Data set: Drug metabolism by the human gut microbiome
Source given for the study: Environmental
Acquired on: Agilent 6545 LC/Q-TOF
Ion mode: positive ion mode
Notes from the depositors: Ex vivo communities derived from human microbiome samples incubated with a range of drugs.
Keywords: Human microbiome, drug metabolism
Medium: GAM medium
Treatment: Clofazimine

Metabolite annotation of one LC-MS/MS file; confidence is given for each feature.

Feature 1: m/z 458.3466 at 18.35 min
mass 103.052 intensity 3
mass 107.051 intensity 4
mass 110.103 intensity 3
mass 119.048 intensity 2
mass 119.085 intensity 3
mass 121.064 intensity 100 label C8H9O+
mass 121.102 intensity 3
mass 122.068 intensity 5
mass 126.098 intensity 3
mass 128.100 intensity 2
mass 133.089 intensity 3
mass 135.080 intensity 6 label C9H11O+
mass 147.079 intensity 9 label C10H11O+
mass 149.095 intensity 7 label C10H13O+
mass 156.137 intensity 11 label C9H18NO+
mass 159.116 intensity 2
mass 165.089 intensity 8
mass 174.148 intensity 21 label C9H20NO2+
mass 177.123 intensity 3
mass 224.111 intensity 2
mass 247.202 intensity 10
mass 325.306 intensity 3
Interpretation: Composition C25H48NO6+; not identified further.

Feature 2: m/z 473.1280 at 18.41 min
mass 294.077 intensity 9 label C17H13ClN3+
mass 305.069 intensity 3
mass 319.075 intensity 2
mass 320.080 intensity 2
mass 321.090 intensity 3
mass 395.104 intensity 9 label C24H16ClN4+
mass 404.070 intensity 7 label C23H16Cl2N3+
mass 429.065 intensity 35 label C24H15Cl2N4+
mass 430.071 intensity 4
mass 431.080 intensity 100 label C24H17Cl2N4+
mass 432.081 intensity 3
mass 443.082 intensity 3
mass 473.127 intensity 71 label C27H23Cl2N4+ precursor
Interpretation: Likely formula C27H22Cl2N4 ([M+H]+, ion C27H23Cl2N4+). Class: Diazanaphthalenes.
Possible structures for C27H22Cl2N4 [M+H]+ (probability): Clofazimine, CC(C)N=c1cc2n(-c3ccc(Cl)cc3)c3ccccc3nc-2cc1Nc1ccc(Cl)cc1 30%; none of these 70%

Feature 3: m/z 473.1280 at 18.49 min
mass 294.076 intensity 10
mass 304.062 intensity 2
mass 305.068 intensity 3
mass 321.086 intensity 2
mass 395.104 intensity 14 label C24H16ClN4+
mass 404.068 intensity 5
mass 429.063 intensity 35
mass 430.072 intensity 4
mass 431.080 intensity 100 label C24H17Cl2N4+
mass 432.083 intensity 4
mass 443.080 intensity 2
mass 473.127 intensity 79 label C27H23Cl2N4+ precursor
Interpretation: Likely formula C27H22Cl2N4 ([M+H]+, ion C27H23Cl2N4+). Class: Diazanaphthalenes.
Possible structures for C27H22Cl2N4 [M+H]+ (probability): Clofazimine, CC(C)N=c1cc2n(-c3ccc(Cl)cc3)c3ccccc3nc-2cc1Nc1ccc(Cl)cc1 30%; none of these 70%

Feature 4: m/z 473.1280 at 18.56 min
mass 294.076 intensity 9
mass 305.072 intensity 4
mass 319.076 intensity 3
mass 321.089 intensity 4
mass 395.104 intensity 9 label C24H16ClN4+
mass 404.070 intensity 6 label C23H16Cl2N3+
mass 414.055 intensity 2
mass 429.064 intensity 25 label C24H15Cl2N4+
mass 430.075 intensity 4
mass 431.080 intensity 100 label C24H17Cl2N4+
mass 432.084 intensity 4
mass 443.078 intensity 3
mass 473.127 intensity 69 label C27H23Cl2N4+ precursor
Interpretation: Likely formula C27H22Cl2N4 ([M+H]+, ion C27H23Cl2N4+).
Possible structures for C27H22Cl2N4 [M+H]+ (probability): Clofazimine, CC(C)N=c1cc2n(-c3ccc(Cl)cc3)c3ccccc3nc-2cc1Nc1ccc(Cl)cc1 30%; none of these 70%

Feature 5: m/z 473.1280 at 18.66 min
mass 294.078 intensity 10 label C17H13ClN3+
mass 305.070 intensity 3
mass 319.074 intensity 4
mass 321.089 intensity 3
mass 395.103 intensity 11 label C24H16ClN4+
mass 404.070 intensity 6 label C23H16Cl2N3+
mass 429.064 intensity 38 label C24H15Cl2N4+
mass 430.071 intensity 4
mass 431.080 intensity 100 label C24H17Cl2N4+
mass 432.080 intensity 2
mass 443.079 intensity 5 label C25H17Cl2N4+
mass 473.127 intensity 79 label C27H23Cl2N4+ precursor
Interpretation: Likely formula C27H22Cl2N4 ([M+H]+, ion C27H23Cl2N4+).
Possible structures for C27H22Cl2N4 [M+H]+ (probability): Clofazimine, CC(C)N=c1cc2n(-c3ccc(Cl)cc3)c3ccccc3nc-2cc1Nc1ccc(Cl)cc1 30%; none of these 70%

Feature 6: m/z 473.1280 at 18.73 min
mass 294.078 intensity 9 label C17H13ClN3+
mass 305.072 intensity 3
mass 319.072 intensity 2
mass 395.104 intensity 8 label C24H16ClN4+
mass 404.068 intensity 9
mass 429.064 intensity 31 label C24H15Cl2N4+
mass 430.080 intensity 4
mass 431.081 intensity 100 label C24H17Cl2N4+
mass 432.084 intensity 2
mass 443.082 intensity 2
mass 473.126 intensity 72 label C27H23Cl2N4+ precursor
Interpretation: Likely formula C27H22Cl2N4 ([M+H]+, ion C27H23Cl2N4+). Class: Diazanaphthalenes.
Possible structures for C27H22Cl2N4 [M+H]+ (probability): Clofazimine, CC(C)N=c1cc2n(-c3ccc(Cl)cc3)c3ccccc3nc-2cc1Nc1ccc(Cl)cc1 30%; none of these 70%

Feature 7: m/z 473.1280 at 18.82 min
mass 294.077 intensity 8
mass 305.068 intensity 2
mass 319.075 intensity 2
mass 395.104 intensity 5 label C24H16ClN4+
mass 404.070 intensity 5 label C23H16Cl2N3+
mass 429.065 intensity 29 label C24H15Cl2N4+
mass 430.074 intensity 4
mass 431.080 intensity 100 label C24H17Cl2N4+
mass 443.077 intensity 3
mass 473.127 intensity 79 label C27H23Cl2N4+ precursor
Interpretation: Likely formula C27H22Cl2N4 ([M+H]+, ion C27H23Cl2N4+). Class: Diazanaphthalenes.
Possible structures for C27H22Cl2N4 [M+H]+ (probability): Clofazimine, CC(C)N=c1cc2n(-c3ccc(Cl)cc3)c3ccccc3nc-2cc1Nc1ccc(Cl)cc1 30%; none of these 70%

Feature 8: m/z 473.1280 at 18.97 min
mass 294.077 intensity 8 label C17H13ClN3+
mass 305.080 intensity 2
mass 395.104 intensity 10 label C24H16ClN4+
mass 404.071 intensity 7 label C23H16Cl2N3+
mass 429.065 intensity 35 label C24H15Cl2N4+
mass 430.074 intensity 2
mass 431.081 intensity 100 label C24H17Cl2N4+
mass 443.080 intensity 3
mass 473.126 intensity 75 label C27H23Cl2N4+ precursor
Interpretation: Likely formula C27H22Cl2N4 ([M+H]+, ion C27H23Cl2N4+). Class: Diazanaphthalenes.
Possible structures for C27H22Cl2N4 [M+H]+ (probability): Clofazimine, CC(C)N=c1cc2n(-c3ccc(Cl)cc3)c3ccccc3nc-2cc1Nc1ccc(Cl)cc1 30%; none of these 70%

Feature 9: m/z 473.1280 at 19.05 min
mass 294.080 intensity 7
mass 305.074 intensity 3
mass 306.075 intensity 2
mass 321.088 intensity 4
mass 395.105 intensity 10 label C24H16ClN4+
mass 404.068 intensity 7
mass 414.057 intensity 2
mass 429.064 intensity 34
mass 430.072 intensity 6
mass 431.079 intensity 100 label C24H17Cl2N4+
mass 432.085 intensity 4
mass 443.078 intensity 2
mass 473.128 intensity 74 label C27H23Cl2N4+ precursor
Interpretation: Likely formula C27H22Cl2N4 ([M+H]+, ion C27H23Cl2N4+). Class: Diazanaphthalenes.
Possible structures for C27H22Cl2N4 [M+H]+ (probability): Clofazimine, CC(C)N=c1cc2n(-c3ccc(Cl)cc3)c3ccccc3nc-2cc1Nc1ccc(Cl)cc1 30%; none of these 70%

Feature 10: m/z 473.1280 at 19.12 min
mass 294.080 intensity 7
mass 305.068 intensity 4
mass 321.086 intensity 2
mass 395.101 intensity 8
mass 404.069 intensity 7 label C23H16Cl2N3+
mass 429.065 intensity 28 label C24H15Cl2N4+
mass 430.076 intensity 5
mass 431.081 intensity 100 label C24H17Cl2N4+
mass 432.079 intensity 3
mass 443.082 intensity 2
mass 457.094 intensity 2
mass 473.127 intensity 67 label C27H23Cl2N4+ precursor
Interpretation: Likely formula C27H22Cl2N4 ([M+H]+, ion C27H23Cl2N4+). Class: Diazanaphthalenes.
Possible structures for C27H22Cl2N4 [M+H]+ (probability): Clofazimine, CC(C)N=c1cc2n(-c3ccc(Cl)cc3)c3ccccc3nc-2cc1Nc1ccc(Cl)cc1 30%; none of these 70%

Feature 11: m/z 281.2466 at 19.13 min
mass 105.069 intensity 100 label C8H9+
mass 105.114 intensity 7
mass 107.083 intensity 14
mass 108.085 intensity 11
mass 109.064 intensity 19 label C7H9O+
mass 109.099 intensity 16
mass 119.084 intensity 52 label C9H11+
mass 123.075 intensity 15
mass 123.116 intensity 19 label C9H15+
mass 128.049 intensity 17
mass 133.096 intensity 18
mass 137.091 intensity 7
mass 145.086 intensity 10
mass 147.046 intensity 9
mass 155.083 intensity 5
mass 161.128 intensity 26
mass 183.084 intensity 8
mass 189.018 intensity 6
mass 192.065 intensity 17
mass 205.011 intensity 8
mass 206.084 intensity 16
mass 248.986 intensity 14
Interpretation: Composition C18H33O2+; not identified further.

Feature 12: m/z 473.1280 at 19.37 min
mass 294.075 intensity 5
mass 305.069 intensity 3
mass 395.103 intensity 10
mass 404.069 intensity 5 label C23H16Cl2N3+
mass 429.065 intensity 31 label C24H15Cl2N4+
mass 430.078 intensity 2
mass 431.080 intensity 100 label C24H17Cl2N4+
mass 432.079 intensity 3
mass 443.078 intensity 3
mass 473.127 intensity 66 label C27H23Cl2N4+ precursor
Interpretation: Likely formula C27H22Cl2N4 ([M+H]+, ion C27H23Cl2N4+). Class: Diazanaphthalenes.
Possible structures for C27H22Cl2N4 [M+H]+ (probability): Clofazimine, CC(C)N=c1cc2n(-c3ccc(Cl)cc3)c3ccccc3nc-2cc1Nc1ccc(Cl)cc1 30%; none of these 70%

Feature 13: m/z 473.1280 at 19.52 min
mass 278.064 intensity 2
mass 294.076 intensity 13
mass 395.105 intensity 14
mass 404.068 intensity 7
mass 416.063 intensity 2
mass 429.064 intensity 35 label C24H15Cl2N4+
mass 430.072 intensity 3
mass 431.081 intensity 100 label C24H17Cl2N4+
mass 443.079 intensity 3
mass 473.127 intensity 72 label C27H23Cl2N4+ precursor
Interpretation: Likely formula C27H22Cl2N4 ([M+H]+, ion C27H23Cl2N4+). Class: Diazanaphthalenes.
Possible structures for C27H22Cl2N4 [M+H]+ (probability): Clofazimine, CC(C)N=c1cc2n(-c3ccc(Cl)cc3)c3ccccc3nc-2cc1Nc1ccc(Cl)cc1 30%; none of these 70%

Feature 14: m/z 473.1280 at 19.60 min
mass 291.068 intensity 2
mass 294.079 intensity 8
mass 305.071 intensity 4
mass 319.074 intensity 3
mass 395.102 intensity 10
mass 404.069 intensity 8 label C23H16Cl2N3+
mass 429.065 intensity 28 label C24H15Cl2N4+
mass 430.073 intensity 4
mass 431.081 intensity 100 label C24H17Cl2N4+
mass 432.079 intensity 3
mass 443.078 intensity 3
mass 473.127 intensity 73 label C27H23Cl2N4+ precursor
Interpretation: Likely formula C27H22Cl2N4 ([M+H]+, ion C27H23Cl2N4+). Class: Diazanaphthalenes.
Possible structures for C27H22Cl2N4 [M+H]+ (probability): Clofazimine, CC(C)N=c1cc2n(-c3ccc(Cl)cc3)c3ccccc3nc-2cc1Nc1ccc(Cl)cc1 30%; none of these 70%

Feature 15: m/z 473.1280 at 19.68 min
mass 294.079 intensity 11
mass 305.069 intensity 4
mass 319.073 intensity 2
mass 380.092 intensity 3
mass 395.103 intensity 6 label C24H16ClN4+
mass 404.071 intensity 8 label C23H16Cl2N3+
mass 429.064 intensity 32 label C24H15Cl2N4+
mass 430.072 intensity 4
mass 431.080 intensity 100 label C24H17Cl2N4+
mass 432.079 intensity 3
mass 440.065 intensity 2
mass 443.081 intensity 2
mass 473.127 intensity 77 label C27H23Cl2N4+ precursor
Interpretation: Likely formula C27H22Cl2N4 ([M+H]+, ion C27H23Cl2N4+). Class: Diazanaphthalenes.
Possible structures for C27H22Cl2N4 [M+H]+ (probability): Clofazimine, CC(C)N=c1cc2n(-c3ccc(Cl)cc3)c3ccccc3nc-2cc1Nc1ccc(Cl)cc1 30%; none of these 70%

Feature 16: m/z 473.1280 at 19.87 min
mass 294.076 intensity 11
mass 304.064 intensity 2
mass 305.073 intensity 4
mass 321.086 intensity 4
mass 346.105 intensity 2
mass 395.105 intensity 9 label C24H16ClN4+
mass 396.108 intensity 2
mass 404.067 intensity 5
mass 429.064 intensity 29
mass 430.072 intensity 5
mass 431.080 intensity 100 label C24H17Cl2N4+
mass 432.087 intensity 3
mass 440.071 intensity 2
mass 443.079 intensity 4
mass 473.127 intensity 75 label C27H23Cl2N4+ precursor
Interpretation: Likely formula C27H22Cl2N4 ([M+H]+, ion C27H23Cl2N4+).
Possible structures for C27H22Cl2N4 [M+H]+ (probability): Clofazimine, CC(C)N=c1cc2n(-c3ccc(Cl)cc3)c3ccccc3nc-2cc1Nc1ccc(Cl)cc1 30%; none of these 70%

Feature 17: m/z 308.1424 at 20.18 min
mass 127.054 intensity 9 label C10H7+
mass 128.063 intensity 2
mass 165.066 intensity 3
mass 178.076 intensity 12 label C14H10+•
mass 189.068 intensity 4 label C15H9+
mass 190.075 intensity 6
mass 201.071 intensity 1
mass 202.076 intensity 17 label C16H10+•
mass 203.084 intensity 56 label C16H11+
mass 204.090 intensity 10
mass 213.068 intensity 1
mass 215.074 intensity 3
mass 227.068 intensity 3
mass 228.078 intensity 7
mass 229.088 intensity 8 label C17H11N+•
mass 230.095 intensity 53 label C17H12N+
mass 231.093 intensity 1
mass 308.143 intensity 100 label C23H18N+ precursor
Interpretation: Likely formula C23H17N ([M+H]+, ion C23H18N+).

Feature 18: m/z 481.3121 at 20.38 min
mass 107.083 intensity 6
mass 109.101 intensity 8 label C8H13+
mass 111.080 intensity 3
mass 115.075 intensity 2
mass 117.054 intensity 17 label C5H9O3+
mass 121.100 intensity 14 label C9H13+
mass 123.116 intensity 4 label C9H15+
mass 135.115 intensity 3
mass 139.037 intensity 6
mass 149.131 intensity 4
mass 165.163 intensity 2
mass 191.177 intensity 3
mass 205.191 intensity 2
mass 213.048 intensity 2
mass 265.250 intensity 6
mass 319.109 intensity 3
mass 339.286 intensity 16 label C19H40NaO3+
mass 365.117 intensity 3
mass 365.266 intensity 3
mass 421.290 intensity 100 label C23H42NaO5+
mass 422.290 intensity 3
mass 481.310 intensity 26 label C25H46NaO7+ precursor
Interpretation: Likely formula C25H46O7 ([M+Na]+, ion C25H46NaO7+).
Possible structures for C25H46O7 [M+Na]+ (probability): CCCCCCCCCCCCCCCC(CC(=O)OC(CO)COC(C)=O)OC(C)=O 14%; none of these 86%

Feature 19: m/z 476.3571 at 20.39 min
mass 107.085 intensity 11 label C8H11+
mass 109.100 intensity 27 label C8H13+
mass 111.079 intensity 3
mass 111.116 intensity 10 label C8H15+
mass 117.054 intensity 100 label C5H9O3+
mass 121.100 intensity 19 label C9H13+
mass 123.115 intensity 7 label C9H15+
mass 135.116 intensity 17 label C10H15+
mass 137.131 intensity 2
mass 149.131 intensity 7 label C11H17+
mass 151.147 intensity 2
mass 163.148 intensity 3
mass 247.242 intensity 4
mass 265.252 intensity 6 label C18H33O+
mass 339.287 intensity 7 label C21H39O3+
mass 381.298 intensity 9 label C23H41O4+
mass 434.082 intensity 4
Interpretation: Likely formula C25H46O7 ([M+NH4]+, ion C25H50NO7+).

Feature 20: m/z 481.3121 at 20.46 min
mass 107.084 intensity 7 label C8H11+
mass 109.101 intensity 24 label C8H13+
mass 111.116 intensity 8 label C8H15+
mass 117.054 intensity 50 label C5H9O3+
mass 121.099 intensity 25
mass 123.117 intensity 9 label C9H15+
mass 135.116 intensity 8 label C10H15+
mass 139.034 intensity 11
mass 149.133 intensity 17
mass 181.033 intensity 4
mass 197.059 intensity 4
mass 221.095 intensity 4
mass 225.091 intensity 7
mass 239.108 intensity 6
mass 247.239 intensity 8
mass 305.245 intensity 15 label C18H34NaO2+
mass 339.290 intensity 17
mass 341.070 intensity 6
mass 365.262 intensity 18
mass 421.290 intensity 100 label C23H42NaO5+
mass 422.289 intensity 7
mass 481.311 intensity 28 label C25H46NaO7+ precursor
Interpretation: Likely formula C25H46O7 ([M+Na]+, ion C25H46NaO7+).
Possible structures for C25H46O7 [M+Na]+ (probability): CCCCCCCCCCCCCCCC(CC(=O)OC(CO)COC(C)=O)OC(C)=O 14%; none of these 86%

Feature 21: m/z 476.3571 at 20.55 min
mass 101.059 intensity 2
mass 107.085 intensity 9 label C8H11+
mass 109.100 intensity 18 label C8H13+
mass 111.079 intensity 4
mass 111.116 intensity 8 label C8H15+
mass 117.054 intensity 100 label C5H9O3+
mass 121.100 intensity 15 label C9H13+
mass 123.116 intensity 5 label C9H15+
mass 125.132 intensity 3
mass 135.116 intensity 13 label C10H15+
mass 137.131 intensity 3
mass 149.130 intensity 2
mass 151.147 intensity 3
mass 163.148 intensity 3
mass 247.240 intensity 3
mass 265.251 intensity 7 label C18H33O+
mass 339.286 intensity 8
mass 381.299 intensity 4
mass 432.057 intensity 2
mass 434.081 intensity 7
mass 435.077 intensity 3
Interpretation: Likely formula C25H46O7 ([M+NH4]+, ion C25H50NO7+).

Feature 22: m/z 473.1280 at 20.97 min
mass 118.062 intensity 4
mass 175.076 intensity 2
mass 279.064 intensity 2
mass 294.077 intensity 10
mass 295.118 intensity 4
mass 330.277 intensity 3
mass 345.079 intensity 4
mass 346.118 intensity 2
mass 395.102 intensity 7
mass 396.112 intensity 3
mass 414.050 intensity 3
mass 416.023 intensity 4
mass 429.065 intensity 24 label C24H15Cl2N4+
mass 430.068 intensity 5
mass 431.012 intensity 3
mass 431.080 intensity 100 label C24H17Cl2N4+
mass 432.083 intensity 4
mass 443.084 intensity 3
mass 473.127 intensity 67 label C27H23Cl2N4+ precursor
Interpretation: Likely formula C27H22Cl2N4 ([M+H]+, ion C27H23Cl2N4+). Class: Diazanaphthalenes.
Possible structures for C27H22Cl2N4 [M+H]+ (probability): Clofazimine, CC(C)N=c1cc2n(-c3ccc(Cl)cc3)c3ccccc3nc-2cc1Nc1ccc(Cl)cc1 30%; none of these 70%

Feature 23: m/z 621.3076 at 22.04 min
mass 141.066 intensity 6 label C4H14O3P+
mass 147.021 intensity 6 label C5H8O3P+
mass 147.115 intensity 12
mass 150.070 intensity 10
mass 159.078 intensity 9
mass 165.028 intensity 7
mass 213.165 intensity 6
mass 215.139 intensity 8
mass 223.049 intensity 100 label C4H17O6P2+
mass 231.075 intensity 6
mass 241.062 intensity 14 label C11H14O4P+
mass 243.174 intensity 11 label C17H23O+
mass 244.995 intensity 9
mass 271.206 intensity 26
mass 279.111 intensity 95 label C8H25O6P2+
mass 297.121 intensity 13
mass 335.177 intensity 9 label C26H23+
mass 397.059 intensity 17 label C17H19O7P2+
mass 433.146 intensity 22
mass 453.120 intensity 39 label C21H27O7P2+
mass 509.182 intensity 32 label C25H35O7P2+
mass 621.306 intensity 11 label C33H51O7P2+ precursor
Interpretation: Likely formula C33H50O7P2 ([M+H]+, ion C33H51O7P2+). Class: Benzene and substituted derivatives.
Possible structures for C33H50O7P2 [M+H]+ (probability): CC(C)(C)c1ccc(OP2OCC3(CO2)COP(=O)(Oc2ccc(C(C)(C)C)cc2C(C)(C)C)OC3)c(C(C)(C)C)c1 30%; CC(C)(C)c1ccc(OP2(=O)OCC3(CO2)COP(=O)(c2ccc(C(C)(C)C)cc2C(C)(C)C)OC3)c(C(C)(C)C)c1 (in silico) 4%; none of these 66%

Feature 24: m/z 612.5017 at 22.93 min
mass 109.097 intensity 4
mass 110.103 intensity 4
mass 111.115 intensity 13
mass 113.130 intensity 11
mass 115.073 intensity 2
mass 117.090 intensity 26 label C6H13O2+
mass 127.147 intensity 8 label C9H19+
mass 131.062 intensity 4
mass 133.085 intensity 100
mass 134.090 intensity 2
mass 141.163 intensity 5 label C10H21+
mass 177.111 intensity 14
mass 183.205 intensity 7
mass 327.188 intensity 3
Interpretation: Likely formula C32H66O9 ([M+NH4]+, ion C32H70NO9+). Class: Organooxygen compounds.
Possible structures for C32H66O9 [M+NH4]+ (probability): CCCCCCCCCCCCCCCCOCCOCCOCCOCCOCCOCCOCCOCCO 50%; none of these 50%

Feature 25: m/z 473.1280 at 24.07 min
mass 137.131 intensity 4
mass 192.154 intensity 6
mass 203.018 intensity 2
mass 294.079 intensity 8
mass 320.086 intensity 4
mass 321.087 intensity 5
mass 346.113 intensity 8
mass 347.105 intensity 8 label C20H16ClN4+
mass 395.106 intensity 17
mass 397.331 intensity 2
mass 403.057 intensity 4
mass 404.069 intensity 8 label C23H16Cl2N3+
mass 414.052 intensity 3
mass 416.067 intensity 6
mass 429.063 intensity 27
mass 429.422 intensity 2
mass 430.069 intensity 11
mass 431.079 intensity 100 label C24H17Cl2N4+
mass 432.088 intensity 6
mass 443.075 intensity 5
mass 455.340 intensity 2
mass 473.130 intensity 78 label C27H23Cl2N4+ precursor
Interpretation: Likely formula C27H22Cl2N4 ([M+H]+, ion C27H23Cl2N4+). Class: Diazanaphthalenes.
Possible structures for C27H22Cl2N4 [M+H]+ (probability): Clofazimine, CC(C)N=c1cc2n(-c3ccc(Cl)cc3)c3ccccc3nc-2cc1Nc1ccc(Cl)cc1 30%; none of these 70%
